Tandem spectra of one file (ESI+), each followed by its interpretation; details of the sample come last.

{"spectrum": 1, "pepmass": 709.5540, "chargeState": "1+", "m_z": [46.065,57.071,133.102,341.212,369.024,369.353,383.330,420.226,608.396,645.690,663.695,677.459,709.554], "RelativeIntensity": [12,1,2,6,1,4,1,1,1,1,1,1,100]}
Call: Not annotated.

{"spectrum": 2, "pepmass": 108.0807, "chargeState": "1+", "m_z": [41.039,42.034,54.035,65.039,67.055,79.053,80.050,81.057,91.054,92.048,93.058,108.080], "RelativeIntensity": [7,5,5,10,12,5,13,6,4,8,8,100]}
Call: The ion is C7H10N+. Class: Pyridines and derivatives.
Peak assignments: m/z 108.080 C7H10N+ (precursor) | m/z 91.054 C7H7+ (NH3 lost) | m/z 80.050 C5H6N+ (C2H4 lost) | m/z 79.053 C6H7+ (CH3N lost) | m/z 67.055 C5H7+ (C2H3N lost) | m/z 65.039 C5H5+ (C2H5N lost) | m/z 42.034 C2H4N+ (C5H6 lost) | m/z 41.039 C3H5+ (C4H5N lost)

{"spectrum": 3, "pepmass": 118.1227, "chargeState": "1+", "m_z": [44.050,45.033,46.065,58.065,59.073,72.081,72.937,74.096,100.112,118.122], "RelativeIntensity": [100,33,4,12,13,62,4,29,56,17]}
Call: Putatively N,N-Diethylethanolamine (C6H15NO, [M+H]+): CCN(CC)CCO Stereochemistry is not determined. Class: Organonitrogen compounds.
Peak assignments: m/z 118.122 C6H16NO+ (precursor) | m/z 100.112 C6H14N+ (H2O lost) | m/z 74.096 C4H12N+ (C2H4O lost) | m/z 72.081 C4H10N+ (C2H6O lost) | m/z 58.065 C3H8N+ (C3H8O lost) | m/z 46.065 C2H8N+ (C4H8O lost) | m/z 45.033 C2H5O+ (C4H11N lost) | m/z 44.050 C2H6N+ (C4H10O lost)

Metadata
Sample origin: Homo sapiens
Mass spectrometer: 6545 Q-TOF LC/MS
Data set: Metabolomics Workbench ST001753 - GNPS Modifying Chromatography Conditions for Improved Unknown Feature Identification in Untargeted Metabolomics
